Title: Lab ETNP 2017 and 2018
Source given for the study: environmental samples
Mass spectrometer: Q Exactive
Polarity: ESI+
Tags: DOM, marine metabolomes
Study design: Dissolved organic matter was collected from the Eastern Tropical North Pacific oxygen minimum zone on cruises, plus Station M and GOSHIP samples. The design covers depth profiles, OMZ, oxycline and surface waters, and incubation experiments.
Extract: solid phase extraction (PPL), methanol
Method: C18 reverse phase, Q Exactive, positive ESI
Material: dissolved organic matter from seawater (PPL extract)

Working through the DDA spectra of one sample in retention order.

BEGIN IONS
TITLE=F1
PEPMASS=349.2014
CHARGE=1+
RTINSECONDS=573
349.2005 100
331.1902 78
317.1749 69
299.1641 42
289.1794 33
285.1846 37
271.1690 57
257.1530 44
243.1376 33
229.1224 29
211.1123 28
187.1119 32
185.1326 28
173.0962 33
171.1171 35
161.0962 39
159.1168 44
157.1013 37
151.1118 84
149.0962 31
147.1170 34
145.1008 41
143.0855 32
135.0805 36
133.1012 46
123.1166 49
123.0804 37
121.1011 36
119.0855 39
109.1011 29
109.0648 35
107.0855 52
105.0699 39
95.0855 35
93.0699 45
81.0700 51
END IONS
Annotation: The ion is C20H29O5+. Confidence 1.00.
Assigned peaks: 81.0700 C6H9+; 93.0699 C7H9+; 95.0855 C7H11+; 105.0699 C8H9+; 107.0855 C8H11+; 109.0648 C7H9O+; 109.1011 C8H13+; 119.0855 C9H11+; 121.1011 C9H13+; 123.0804 C8H11O+; 123.1166 C9H15+; 133.1012 C10H13+; 135.0805 C9H11O+; 143.0855 C11H11+; 145.1008 C11H13+; 147.1170 C11H15+; 149.0962 C10H13O+; 151.1118 C10H15O+; 157.1013 C12H13+; 159.1168 C12H15+; 161.0962 C11H13O+; 171.1171 C13H15+; 173.0962 C12H13O+; 185.1326 C14H17+; 187.1119 C13H15O+; 229.1224 C15H17O2+; 243.1376 C16H19O2+; 257.1530 C17H21O2+ loss of C3H8O3; 271.1690 C18H23O2+ loss of C2H6O3; 285.1846 C19H25O2+ loss of CH2O2 + H2O; 289.1794 C18H25O3+ loss of C2H4O2; 299.1641 C19H23O3+ loss of CH6O2; 317.1749 C19H25O4+ loss of CH4O; 331.1902 C20H27O4+ loss of H2O; 349.2005 C20H29O5+ (precursor)

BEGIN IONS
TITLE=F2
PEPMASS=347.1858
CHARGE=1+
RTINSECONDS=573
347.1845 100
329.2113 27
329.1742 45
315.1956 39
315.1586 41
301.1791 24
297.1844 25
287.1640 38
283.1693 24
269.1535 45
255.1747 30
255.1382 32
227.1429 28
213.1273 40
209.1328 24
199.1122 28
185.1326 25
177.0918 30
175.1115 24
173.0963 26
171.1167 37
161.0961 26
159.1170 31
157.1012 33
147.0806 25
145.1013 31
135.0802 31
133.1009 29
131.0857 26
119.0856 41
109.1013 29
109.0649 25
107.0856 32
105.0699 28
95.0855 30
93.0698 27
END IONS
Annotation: The ion is C20H27O5+. Confidence 1.00.
Assigned peaks: 93.0698 C7H9+; 95.0855 C7H11+; 105.0699 C8H9+; 107.0856 C8H11+; 109.0649 C7H9O+; 109.1013 C8H13+; 119.0856 C9H11+; 131.0857 C10H11+; 133.1009 C10H13+; 135.0802 C9H11O+; 145.1013 C11H13+; 147.0806 C10H11O+; 157.1012 C12H13+; 159.1170 C12H15+; 161.0961 C11H13O+; 171.1167 C13H15+; 173.0963 C12H13O+; 175.1115 C12H15O+; 177.0918 C11H13O2+; 185.1326 C14H17+; 199.1122 C14H15O+; 209.1328 C16H17+; 213.1273 C15H17O+; 227.1429 C16H19O+; 255.1382 C17H19O2+ loss of C3H8O3; 255.1747 C18H23O+ loss of C2H4O4; 269.1535 C18H21O2+ loss of C2H6O3; 283.1693 C19H23O2+ loss of CH2O2 + H2O; 287.1640 C18H23O3+ loss of C2H4O2; 301.1791 C19H25O3+ loss of CH2O2; 315.1586 C19H23O4+ loss of CH4O; 329.1742 C20H25O4+ loss of H2O; 347.1845 C20H27O5+ (precursor)

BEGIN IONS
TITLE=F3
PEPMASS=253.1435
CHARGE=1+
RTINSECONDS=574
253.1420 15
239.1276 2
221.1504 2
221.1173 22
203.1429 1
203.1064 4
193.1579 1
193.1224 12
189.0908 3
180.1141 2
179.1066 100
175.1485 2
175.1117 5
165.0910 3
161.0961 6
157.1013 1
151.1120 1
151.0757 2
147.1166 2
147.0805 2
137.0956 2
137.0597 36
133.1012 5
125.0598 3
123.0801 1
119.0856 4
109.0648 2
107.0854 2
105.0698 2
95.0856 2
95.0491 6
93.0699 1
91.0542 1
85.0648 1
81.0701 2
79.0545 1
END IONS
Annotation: C14H21O4+; most likely C14H20O4 as [M+H]+. No structure assigned. Confidence 0.88.
Assigned peaks: 95.0491 C6H7O+; 119.0856 C9H11+; 133.1012 C10H13+; 137.0597 C8H9O2+; 161.0961 C11H13O+ loss of C3H8O3; 175.1117 C12H15O+ loss of C2H6O3; 179.1066 C11H15O2+ loss of C3H6O2; 193.1224 C12H17O2+ loss of C2H4O2; 221.1173 C13H17O3+ loss of CH4O; 253.1420 C14H21O4+ (precursor)

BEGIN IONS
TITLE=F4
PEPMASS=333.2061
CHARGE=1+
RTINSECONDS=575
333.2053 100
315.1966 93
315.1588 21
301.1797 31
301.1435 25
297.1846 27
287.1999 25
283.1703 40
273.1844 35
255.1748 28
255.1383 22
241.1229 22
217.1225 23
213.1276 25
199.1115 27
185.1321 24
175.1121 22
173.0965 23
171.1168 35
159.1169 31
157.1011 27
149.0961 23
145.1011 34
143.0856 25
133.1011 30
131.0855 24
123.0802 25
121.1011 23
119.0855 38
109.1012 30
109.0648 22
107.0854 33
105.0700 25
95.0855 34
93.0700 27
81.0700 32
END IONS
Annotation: The ion is C20H29O4+. Confidence 0.99.
Assigned peaks: 81.0700 C6H9+; 93.0700 C7H9+; 95.0855 C7H11+; 105.0700 C8H9+; 107.0854 C8H11+; 109.0648 C7H9O+; 109.1012 C8H13+; 119.0855 C9H11+; 121.1011 C9H13+; 123.0802 C8H11O+; 131.0855 C10H11+; 133.1011 C10H13+; 143.0856 C11H11+; 145.1011 C11H13+; 149.0961 C10H13O+; 157.1011 C12H13+; 159.1169 C12H15+; 171.1168 C13H15+; 173.0965 C12H13O+; 175.1121 C12H15O+; 185.1321 C14H17+; 199.1115 C14H15O+; 213.1276 C15H17O+; 217.1225 C14H17O2+; 255.1383 C17H19O2+ loss of C3H10O2; 255.1748 C18H23O+ loss of C2H6O3; 273.1844 C18H25O2+ loss of C2H4O2; 283.1703 C19H23O2+ loss of CH6O2; 287.1999 C19H27O2+ loss of CH2O2; 297.1846 C20H25O2+ loss of 2 H2O; 301.1797 C19H25O3+ loss of CH4O; 315.1966 C20H27O3+ loss of H2O; 333.2053 C20H29O4+ (precursor)

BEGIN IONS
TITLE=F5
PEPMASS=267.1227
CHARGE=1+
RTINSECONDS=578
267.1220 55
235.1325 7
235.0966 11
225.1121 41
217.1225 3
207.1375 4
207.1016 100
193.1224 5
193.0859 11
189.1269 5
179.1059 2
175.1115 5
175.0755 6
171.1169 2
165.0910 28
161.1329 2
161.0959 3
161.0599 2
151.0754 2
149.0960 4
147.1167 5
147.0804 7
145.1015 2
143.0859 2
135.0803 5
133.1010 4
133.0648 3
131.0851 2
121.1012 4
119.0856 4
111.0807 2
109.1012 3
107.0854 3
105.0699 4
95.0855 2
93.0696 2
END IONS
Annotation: The ion is C14H19O5+. Confidence 1.00.
Assigned peaks: 119.0856 C9H11+; 133.1010 C10H13+; 135.0803 C9H11O+; 147.0804 C10H11O+; 147.1167 C11H15+; 165.0910 C10H13O2+; 175.0755 C11H11O2+ loss of C3H8O3; 175.1115 C12H15O+ loss of C2H4O4; 189.1269 C13H17O+ loss of CH2O4; 193.0859 C11H13O3+ loss of C3H6O2; 193.1224 C12H17O2+ loss of C2H2O3; 207.1016 C12H15O3+ loss of C2H4O2; 225.1121 C12H17O4+ loss of C2H2O; 235.0966 C13H15O4+ loss of CH4O; 267.1220 C14H19O5+ (precursor)

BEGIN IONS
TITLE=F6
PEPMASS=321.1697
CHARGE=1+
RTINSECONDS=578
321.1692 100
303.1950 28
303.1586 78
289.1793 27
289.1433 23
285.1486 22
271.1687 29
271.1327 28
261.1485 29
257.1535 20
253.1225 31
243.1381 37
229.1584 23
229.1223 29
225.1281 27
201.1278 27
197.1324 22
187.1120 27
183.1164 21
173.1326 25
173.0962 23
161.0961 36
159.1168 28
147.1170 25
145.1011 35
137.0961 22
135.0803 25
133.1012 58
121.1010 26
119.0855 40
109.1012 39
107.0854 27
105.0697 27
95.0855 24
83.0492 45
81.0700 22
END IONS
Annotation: The ion is C18H25O5+. Confidence 1.00.
Assigned peaks: 81.0700 C6H9+; 83.0492 C5H7O+; 95.0855 C7H11+; 105.0697 C8H9+; 107.0854 C8H11+; 109.1012 C8H13+; 119.0855 C9H11+; 121.1010 C9H13+; 133.1012 C10H13+; 135.0803 C9H11O+; 137.0961 C9H13O+; 145.1011 C11H13+; 147.1170 C11H15+; 159.1168 C12H15+; 161.0961 C11H13O+; 173.0962 C12H13O+; 173.1326 C13H17+; 183.1164 C14H15+; 187.1120 C13H15O+; 197.1324 C15H17+; 201.1278 C14H17O+; 225.1281 C16H17O+ loss of C2H8O4; 229.1223 C15H17O2+ loss of C3H8O3; 229.1584 C16H21O+ loss of C2H4O4; 243.1381 C16H19O2+ loss of C2H6O3; 253.1225 C17H17O2+ loss of CH8O3; 257.1535 C17H21O2+ loss of CH2O2 + H2O; 261.1485 C16H21O3+ loss of C2H4O2; 271.1327 C17H19O3+ loss of CH6O2; 285.1486 C18H21O3+ loss of 2 H2O; 289.1433 C17H21O4+ loss of CH4O; 303.1586 C18H23O4+ loss of H2O; 321.1692 C18H25O5+ (precursor)

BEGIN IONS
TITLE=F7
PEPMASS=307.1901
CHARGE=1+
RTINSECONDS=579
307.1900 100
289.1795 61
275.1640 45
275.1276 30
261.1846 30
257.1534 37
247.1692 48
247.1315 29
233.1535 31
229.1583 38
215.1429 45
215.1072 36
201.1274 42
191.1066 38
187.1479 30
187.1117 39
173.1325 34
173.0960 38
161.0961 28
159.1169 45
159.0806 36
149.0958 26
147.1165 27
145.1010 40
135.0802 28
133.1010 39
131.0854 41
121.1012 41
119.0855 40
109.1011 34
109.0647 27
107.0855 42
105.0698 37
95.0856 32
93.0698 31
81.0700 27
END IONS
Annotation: The ion is C18H27O4+. Confidence 1.00.
Assigned peaks: 81.0700 C6H9+; 93.0698 C7H9+; 95.0856 C7H11+; 105.0698 C8H9+; 107.0855 C8H11+; 109.0647 C7H9O+; 109.1011 C8H13+; 119.0855 C9H11+; 121.1012 C9H13+; 131.0854 C10H11+; 133.1010 C10H13+; 135.0802 C9H11O+; 145.1010 C11H13+; 147.1165 C11H15+; 149.0958 C10H13O+; 159.0806 C11H11O+; 159.1169 C12H15+; 161.0961 C11H13O+; 173.0960 C12H13O+; 173.1325 C13H17+; 187.1117 C13H15O+; 187.1479 C14H19+; 191.1066 C12H15O2+; 201.1274 C14H17O+; 215.1429 C15H19O+ loss of C3H8O3; 229.1583 C16H21O+ loss of C2H6O3; 233.1535 C15H21O2+ loss of C3H6O2; 247.1692 C16H23O2+ loss of C2H4O2; 257.1534 C17H21O2+ loss of CH6O2; 261.1846 C17H25O2+ loss of CH2O2; 275.1640 C17H23O3+ loss of CH4O; 289.1795 C18H25O3+ loss of H2O; 307.1900 C18H27O4+ (precursor)

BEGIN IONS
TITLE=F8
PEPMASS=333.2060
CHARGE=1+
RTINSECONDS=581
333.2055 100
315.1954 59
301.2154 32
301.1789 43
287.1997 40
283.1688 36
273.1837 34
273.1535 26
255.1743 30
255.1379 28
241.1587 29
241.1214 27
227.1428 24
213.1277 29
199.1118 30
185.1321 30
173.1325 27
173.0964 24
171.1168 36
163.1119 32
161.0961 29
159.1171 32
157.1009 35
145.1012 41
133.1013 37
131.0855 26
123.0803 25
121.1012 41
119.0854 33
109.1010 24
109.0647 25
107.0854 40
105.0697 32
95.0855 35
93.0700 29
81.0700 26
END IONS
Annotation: The ion is C20H29O4+. Confidence 1.00.
Assigned peaks: 81.0700 C6H9+; 93.0700 C7H9+; 95.0855 C7H11+; 105.0697 C8H9+; 107.0854 C8H11+; 109.0647 C7H9O+; 109.1010 C8H13+; 119.0854 C9H11+; 121.1012 C9H13+; 123.0803 C8H11O+; 131.0855 C10H11+; 133.1013 C10H13+; 145.1012 C11H13+; 157.1009 C12H13+; 159.1171 C12H15+; 161.0961 C11H13O+; 163.1119 C11H15O+; 171.1168 C13H15+; 173.0964 C12H13O+; 173.1325 C13H17+; 185.1321 C14H17+; 199.1118 C14H15O+; 213.1277 C15H17O+; 227.1428 C16H19O+; 241.1587 C17H21O+ loss of C3H8O3; 255.1379 C17H19O2+ loss of C3H10O2; 255.1743 C18H23O+ loss of C2H6O3; 283.1688 C19H23O2+ loss of CH6O2; 287.1997 C19H27O2+ loss of CH2O2; 301.1789 C19H25O3+ loss of CH4O; 315.1954 C20H27O3+ loss of H2O; 333.2055 C20H29O4+ (precursor)

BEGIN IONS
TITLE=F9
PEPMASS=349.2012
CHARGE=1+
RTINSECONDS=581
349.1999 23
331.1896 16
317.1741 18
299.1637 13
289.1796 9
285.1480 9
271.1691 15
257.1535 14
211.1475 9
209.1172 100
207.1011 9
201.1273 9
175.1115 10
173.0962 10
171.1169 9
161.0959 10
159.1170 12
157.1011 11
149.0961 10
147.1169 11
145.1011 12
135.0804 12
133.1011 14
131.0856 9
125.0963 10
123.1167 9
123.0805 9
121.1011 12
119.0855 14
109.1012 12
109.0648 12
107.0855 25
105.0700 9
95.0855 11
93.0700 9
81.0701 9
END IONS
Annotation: The ion is C20H29O5+. Confidence 1.00.
Assigned peaks: 81.0701 C6H9+; 93.0700 C7H9+; 95.0855 C7H11+; 105.0700 C8H9+; 107.0855 C8H11+; 109.0648 C7H9O+; 109.1012 C8H13+; 119.0855 C9H11+; 121.1011 C9H13+; 123.0805 C8H11O+; 123.1167 C9H15+; 125.0963 C8H13O+; 131.0856 C10H11+; 133.1011 C10H13+; 135.0804 C9H11O+; 145.1011 C11H13+; 147.1169 C11H15+; 149.0961 C10H13O+; 157.1011 C12H13+; 159.1170 C12H15+; 161.0959 C11H13O+; 171.1169 C13H15+; 173.0962 C12H13O+; 175.1115 C12H15O+; 201.1273 C14H17O+; 207.1011 C12H15O3+; 209.1172 C12H17O3+; 211.1475 C16H19+; 257.1535 C17H21O2+ loss of C3H8O3; 271.1691 C18H23O2+ loss of C2H6O3; 285.1480 C18H21O3+ loss of C2H8O2; 289.1796 C18H25O3+ loss of C2H4O2; 299.1637 C19H23O3+ loss of CH6O2; 317.1741 C19H25O4+ loss of CH4O; 331.1896 C20H27O4+ loss of H2O; 349.1999 C20H29O5+ (precursor)

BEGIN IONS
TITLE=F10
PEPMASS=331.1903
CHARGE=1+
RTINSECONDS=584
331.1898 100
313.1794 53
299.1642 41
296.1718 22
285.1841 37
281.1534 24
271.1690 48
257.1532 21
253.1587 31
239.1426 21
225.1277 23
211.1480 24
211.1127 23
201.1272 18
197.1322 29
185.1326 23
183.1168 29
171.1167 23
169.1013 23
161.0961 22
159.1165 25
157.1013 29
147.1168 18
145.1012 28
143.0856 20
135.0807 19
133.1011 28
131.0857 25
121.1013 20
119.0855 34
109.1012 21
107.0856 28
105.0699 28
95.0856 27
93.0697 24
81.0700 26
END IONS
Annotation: The ion is C20H27O4+. Confidence 0.99.
Assigned peaks: 81.0700 C6H9+; 93.0697 C7H9+; 95.0856 C7H11+; 105.0699 C8H9+; 107.0856 C8H11+; 109.1012 C8H13+; 119.0855 C9H11+; 121.1013 C9H13+; 131.0857 C10H11+; 133.1011 C10H13+; 135.0807 C9H11O+; 143.0856 C11H11+; 145.1012 C11H13+; 147.1168 C11H15+; 157.1013 C12H13+; 159.1165 C12H15+; 161.0961 C11H13O+; 169.1013 C13H13+; 171.1167 C13H15+; 183.1168 C14H15+; 185.1326 C14H17+; 197.1322 C15H17+; 201.1272 C14H17O+; 211.1127 C15H15O+; 211.1480 C16H19+; 225.1277 C16H17O+; 239.1426 C17H19O+ loss of C3H8O3; 253.1587 C18H21O+ loss of C2H6O3; 257.1532 C17H21O2+ loss of C3H6O2; 271.1690 C18H23O2+ loss of C2H4O2; 281.1534 C19H21O2+ loss of CH6O2; 285.1841 C19H25O2+ loss of CH2O2; 299.1642 C19H23O3+ loss of CH4O; 313.1794 C20H25O3+ loss of H2O; 331.1898 C20H27O4+ (precursor)

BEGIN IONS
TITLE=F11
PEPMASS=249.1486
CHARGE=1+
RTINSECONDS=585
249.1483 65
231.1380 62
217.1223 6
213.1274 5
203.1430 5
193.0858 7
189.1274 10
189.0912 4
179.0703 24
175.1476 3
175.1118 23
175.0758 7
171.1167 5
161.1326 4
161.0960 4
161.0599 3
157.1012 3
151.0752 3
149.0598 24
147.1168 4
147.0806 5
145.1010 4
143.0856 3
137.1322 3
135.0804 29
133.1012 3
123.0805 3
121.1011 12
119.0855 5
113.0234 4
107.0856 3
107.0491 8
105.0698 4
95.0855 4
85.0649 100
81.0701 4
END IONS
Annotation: The ion is C15H21O3+. Confidence 1.00.
Assigned peaks: 85.0649 C5H9O+; 95.0855 C7H11+; 107.0491 C7H7O+; 113.0234 C5H5O3+; 119.0855 C9H11+; 121.1011 C9H13+; 135.0804 C9H11O+; 147.0806 C10H11O+; 147.1168 C11H15+; 149.0598 C9H9O2+; 161.1326 C12H17+ loss of C3H4O3; 171.1167 C13H15+ loss of C2H6O3; 175.0758 C11H11O2+ loss of C4H10O; 175.1118 C12H15O+ loss of C3H6O2; 179.0703 C10H11O3+ loss of C5H10; 189.1274 C13H17O+ loss of C2H4O2; 193.0858 C11H13O3+ loss of C4H8; 203.1430 C14H19O+ loss of CH2O2; 213.1274 C15H17O+ loss of 2 H2O; 217.1223 C14H17O2+ loss of CH4O; 231.1380 C15H19O2+ loss of H2O; 249.1483 C15H21O3+ (precursor)

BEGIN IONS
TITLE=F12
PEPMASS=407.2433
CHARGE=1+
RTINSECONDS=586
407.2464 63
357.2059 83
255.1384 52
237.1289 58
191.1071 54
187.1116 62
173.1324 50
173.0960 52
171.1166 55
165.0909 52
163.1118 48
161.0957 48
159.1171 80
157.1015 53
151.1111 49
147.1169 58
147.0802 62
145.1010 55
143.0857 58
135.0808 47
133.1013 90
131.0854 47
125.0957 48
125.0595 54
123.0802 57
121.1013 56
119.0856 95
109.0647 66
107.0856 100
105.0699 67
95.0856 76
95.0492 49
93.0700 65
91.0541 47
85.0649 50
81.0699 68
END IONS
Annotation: C23H35O6+; most likely C23H34O6 as [M+H]+. No structure assigned. Confidence 0.84.
Assigned peaks: 81.0699 C6H9+; 85.0649 C5H9O+; 91.0541 C7H7+; 93.0700 C7H9+; 95.0492 C6H7O+; 95.0856 C7H11+; 105.0699 C8H9+; 107.0856 C8H11+; 109.0647 C7H9O+; 119.0856 C9H11+; 121.1013 C9H13+; 123.0802 C8H11O+; 125.0595 C7H9O2+; 125.0957 C8H13O+; 131.0854 C10H11+; 133.1013 C10H13+; 135.0808 C9H11O+; 143.0857 C11H11+; 145.1010 C11H13+; 147.0802 C10H11O+; 147.1169 C11H15+; 151.1111 C10H15O+; 157.1015 C12H13+; 159.1171 C12H15+; 161.0957 C11H13O+; 163.1118 C11H15O+; 165.0909 C10H13O2+; 171.1166 C13H15+; 173.0960 C12H13O+; 173.1324 C13H17+; 187.1116 C13H15O+; 191.1071 C12H15O2+; 357.2059 C22H29O4+ loss of CH6O2; 407.2464 C23H35O6+ (precursor)

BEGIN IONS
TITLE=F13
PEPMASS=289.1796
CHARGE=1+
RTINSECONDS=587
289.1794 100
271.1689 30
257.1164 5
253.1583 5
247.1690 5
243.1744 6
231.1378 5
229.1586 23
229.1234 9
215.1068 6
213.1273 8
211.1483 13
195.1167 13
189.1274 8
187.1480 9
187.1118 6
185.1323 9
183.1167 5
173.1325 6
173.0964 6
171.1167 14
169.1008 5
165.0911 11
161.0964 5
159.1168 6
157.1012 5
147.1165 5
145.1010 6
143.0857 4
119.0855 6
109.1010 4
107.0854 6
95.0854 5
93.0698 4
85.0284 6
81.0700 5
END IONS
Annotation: The ion is C18H25O3+. Confidence 1.00.
Assigned peaks: 81.0700 C6H9+; 85.0284 C4H5O2+; 93.0698 C7H9+; 95.0854 C7H11+; 107.0854 C8H11+; 109.1010 C8H13+; 119.0855 C9H11+; 143.0857 C11H11+; 145.1010 C11H13+; 147.1165 C11H15+; 157.1012 C12H13+; 159.1168 C12H15+; 161.0964 C11H13O+; 165.0911 C10H13O2+; 169.1008 C13H13+; 171.1167 C13H15+; 173.0964 C12H13O+; 173.1325 C13H17+; 183.1167 C14H15+; 185.1323 C14H17+; 187.1118 C13H15O+; 187.1480 C14H19+; 189.1274 C13H17O+; 195.1167 C15H15+ loss of C3H10O3; 211.1483 C16H19+ loss of C2H6O3; 213.1273 C15H17O+ loss of C3H8O2; 215.1068 C14H15O2+ loss of C4H10O; 229.1586 C16H21O+ loss of C2H4O2; 231.1378 C15H19O2+ loss of C3H6O; 243.1744 C17H23O+ loss of CH2O2; 247.1690 C16H23O2+ loss of C2H2O; 253.1583 C18H21O+ loss of 2 H2O; 271.1689 C18H23O2+ loss of H2O; 289.1794 C18H25O3+ (precursor)

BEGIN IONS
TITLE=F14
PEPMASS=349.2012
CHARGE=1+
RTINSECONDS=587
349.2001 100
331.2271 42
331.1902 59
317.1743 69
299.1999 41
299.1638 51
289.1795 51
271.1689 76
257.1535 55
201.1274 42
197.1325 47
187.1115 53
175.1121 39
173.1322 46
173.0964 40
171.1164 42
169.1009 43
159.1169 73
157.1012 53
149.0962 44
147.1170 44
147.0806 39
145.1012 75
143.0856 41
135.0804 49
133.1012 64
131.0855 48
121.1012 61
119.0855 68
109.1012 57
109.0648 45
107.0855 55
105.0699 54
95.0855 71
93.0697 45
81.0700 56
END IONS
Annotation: The ion is C20H29O5+. Confidence 1.00.
Assigned peaks: 81.0700 C6H9+; 93.0697 C7H9+; 95.0855 C7H11+; 105.0699 C8H9+; 107.0855 C8H11+; 109.0648 C7H9O+; 109.1012 C8H13+; 119.0855 C9H11+; 121.1012 C9H13+; 131.0855 C10H11+; 133.1012 C10H13+; 135.0804 C9H11O+; 143.0856 C11H11+; 145.1012 C11H13+; 147.0806 C10H11O+; 147.1170 C11H15+; 149.0962 C10H13O+; 157.1012 C12H13+; 159.1169 C12H15+; 169.1009 C13H13+; 171.1164 C13H15+; 173.0964 C12H13O+; 173.1322 C13H17+; 175.1121 C12H15O+; 187.1115 C13H15O+; 197.1325 C15H17+; 201.1274 C14H17O+; 257.1535 C17H21O2+ loss of C3H8O3; 271.1689 C18H23O2+ loss of C2H6O3; 289.1795 C18H25O3+ loss of C2H4O2; 299.1638 C19H23O3+ loss of CH6O2; 317.1743 C19H25O4+ loss of CH4O; 331.1902 C20H27O4+ loss of H2O; 349.2001 C20H29O5+ (precursor)

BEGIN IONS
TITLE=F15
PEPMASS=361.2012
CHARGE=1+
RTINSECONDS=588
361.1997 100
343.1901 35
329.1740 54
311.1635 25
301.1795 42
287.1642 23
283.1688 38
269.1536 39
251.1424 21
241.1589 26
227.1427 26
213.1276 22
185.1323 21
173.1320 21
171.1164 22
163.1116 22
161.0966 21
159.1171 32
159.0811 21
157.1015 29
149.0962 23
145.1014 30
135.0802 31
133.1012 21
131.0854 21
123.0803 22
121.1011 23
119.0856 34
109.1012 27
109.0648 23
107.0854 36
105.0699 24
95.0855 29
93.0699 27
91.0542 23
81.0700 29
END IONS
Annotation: The ion is C21H29O5+. Confidence 1.00.
Assigned peaks: 81.0700 C6H9+; 91.0542 C7H7+; 93.0699 C7H9+; 95.0855 C7H11+; 105.0699 C8H9+; 107.0854 C8H11+; 109.0648 C7H9O+; 109.1012 C8H13+; 119.0856 C9H11+; 121.1011 C9H13+; 123.0803 C8H11O+; 131.0854 C10H11+; 133.1012 C10H13+; 135.0802 C9H11O+; 145.1014 C11H13+; 149.0962 C10H13O+; 157.1015 C12H13+; 159.0811 C11H11O+; 159.1171 C12H15+; 161.0966 C11H13O+; 163.1116 C11H15O+; 171.1164 C13H15+; 173.1320 C13H17+; 185.1323 C14H17+; 213.1276 C15H17O+; 227.1427 C16H19O+; 241.1589 C17H21O+; 251.1424 C18H19O+; 269.1536 C18H21O2+ loss of C3H8O3; 283.1688 C19H23O2+ loss of C2H6O3; 287.1642 C18H23O3+ loss of C3H6O2; 301.1795 C19H25O3+ loss of C2H4O2; 311.1635 C20H23O3+ loss of CH6O2; 329.1740 C20H25O4+ loss of CH4O; 343.1901 C21H27O4+ loss of H2O; 361.1997 C21H29O5+ (precursor)

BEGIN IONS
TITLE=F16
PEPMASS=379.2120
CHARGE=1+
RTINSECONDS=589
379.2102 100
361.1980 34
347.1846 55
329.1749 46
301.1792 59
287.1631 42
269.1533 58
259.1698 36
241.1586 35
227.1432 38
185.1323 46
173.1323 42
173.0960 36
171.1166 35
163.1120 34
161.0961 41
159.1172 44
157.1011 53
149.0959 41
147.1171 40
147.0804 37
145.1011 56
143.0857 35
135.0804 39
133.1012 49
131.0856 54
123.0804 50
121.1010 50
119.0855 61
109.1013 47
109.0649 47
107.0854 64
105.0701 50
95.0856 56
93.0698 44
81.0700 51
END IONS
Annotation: C21H31O6+; most likely C21H30O6 as [M+H]+. No structure assigned. Confidence 0.85.
Assigned peaks: 81.0700 C6H9+; 93.0698 C7H9+; 95.0856 C7H11+; 105.0701 C8H9+; 107.0854 C8H11+; 109.0649 C7H9O+; 109.1013 C8H13+; 119.0855 C9H11+; 121.1010 C9H13+; 123.0804 C8H11O+; 131.0856 C10H11+; 133.1012 C10H13+; 135.0804 C9H11O+; 143.0857 C11H11+; 145.1011 C11H13+; 147.0804 C10H11O+; 147.1171 C11H15+; 149.0959 C10H13O+; 157.1011 C12H13+; 159.1172 C12H15+; 161.0961 C11H13O+; 163.1120 C11H15O+; 171.1166 C13H15+; 173.0960 C12H13O+; 173.1323 C13H17+; 185.1323 C14H17+; 227.1432 C16H19O+; 241.1586 C17H21O+; 259.1698 C17H23O2+; 269.1533 C18H21O2+; 287.1631 C18H23O3+ loss of C3H8O3; 301.1792 C19H25O3+ loss of C2H6O3; 329.1749 C20H25O4+ loss of CH6O2; 347.1846 C20H27O5+ loss of CH4O; 379.2102 C21H31O6+ (precursor)

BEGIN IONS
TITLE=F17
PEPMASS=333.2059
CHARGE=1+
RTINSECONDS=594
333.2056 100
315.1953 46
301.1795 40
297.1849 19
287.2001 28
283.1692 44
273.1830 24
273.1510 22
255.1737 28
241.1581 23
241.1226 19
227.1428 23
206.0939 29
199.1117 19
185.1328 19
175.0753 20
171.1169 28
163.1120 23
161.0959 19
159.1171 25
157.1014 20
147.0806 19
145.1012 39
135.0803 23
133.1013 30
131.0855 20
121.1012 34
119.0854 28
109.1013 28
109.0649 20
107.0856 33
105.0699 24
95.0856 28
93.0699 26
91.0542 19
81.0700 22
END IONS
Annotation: The ion is C20H29O4+. Confidence 1.00.
Assigned peaks: 81.0700 C6H9+; 91.0542 C7H7+; 93.0699 C7H9+; 95.0856 C7H11+; 105.0699 C8H9+; 107.0856 C8H11+; 109.0649 C7H9O+; 109.1013 C8H13+; 119.0854 C9H11+; 121.1012 C9H13+; 131.0855 C10H11+; 133.1013 C10H13+; 135.0803 C9H11O+; 145.1012 C11H13+; 147.0806 C10H11O+; 157.1014 C12H13+; 159.1171 C12H15+; 161.0959 C11H13O+; 163.1120 C11H15O+; 171.1169 C13H15+; 175.0753 C11H11O2+; 185.1328 C14H17+; 199.1117 C14H15O+; 206.0939 C12H14O3+•; 227.1428 C16H19O+; 241.1581 C17H21O+ loss of C3H8O3; 255.1737 C18H23O+ loss of C2H6O3; 283.1692 C19H23O2+ loss of CH6O2; 287.2001 C19H27O2+ loss of CH2O2; 297.1849 C20H25O2+ loss of 2 H2O; 301.1795 C19H25O3+ loss of CH4O; 315.1953 C20H27O3+ loss of H2O; 333.2056 C20H29O4+ (precursor)

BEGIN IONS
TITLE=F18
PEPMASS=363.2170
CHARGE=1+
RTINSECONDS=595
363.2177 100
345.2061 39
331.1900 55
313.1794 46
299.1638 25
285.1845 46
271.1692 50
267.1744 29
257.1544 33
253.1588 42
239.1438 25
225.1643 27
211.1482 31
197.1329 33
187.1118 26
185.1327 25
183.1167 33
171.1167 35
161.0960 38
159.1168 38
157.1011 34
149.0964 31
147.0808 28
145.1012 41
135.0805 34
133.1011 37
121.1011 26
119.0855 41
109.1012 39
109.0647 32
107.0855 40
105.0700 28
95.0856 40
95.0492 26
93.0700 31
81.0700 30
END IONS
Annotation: C21H31O5+; most likely C21H30O5 as [M+H]+. No structure assigned. Confidence 0.71.
Assigned peaks: 81.0700 C6H9+; 93.0700 C7H9+; 95.0492 C6H7O+; 95.0856 C7H11+; 105.0700 C8H9+; 107.0855 C8H11+; 109.0647 C7H9O+; 109.1012 C8H13+; 119.0855 C9H11+; 121.1011 C9H13+; 133.1011 C10H13+; 135.0805 C9H11O+; 145.1012 C11H13+; 147.0808 C10H11O+; 149.0964 C10H13O+; 157.1011 C12H13+; 159.1168 C12H15+; 161.0960 C11H13O+; 171.1167 C13H15+; 183.1167 C14H15+; 185.1327 C14H17+; 187.1118 C13H15O+; 197.1329 C15H17+; 211.1482 C16H19+; 225.1643 C17H21+; 253.1588 C18H21O+; 257.1544 C17H21O2+; 267.1744 C19H23O+ loss of C2H8O4; 271.1692 C18H23O2+ loss of C3H8O3; 285.1845 C19H25O2+ loss of C2H6O3; 299.1638 C19H23O3+ loss of C2H8O2; 313.1794 C20H25O3+ loss of CH6O2; 331.1900 C20H27O4+ loss of CH4O; 345.2061 C21H29O4+ loss of H2O; 363.2177 C21H31O5+ (precursor)
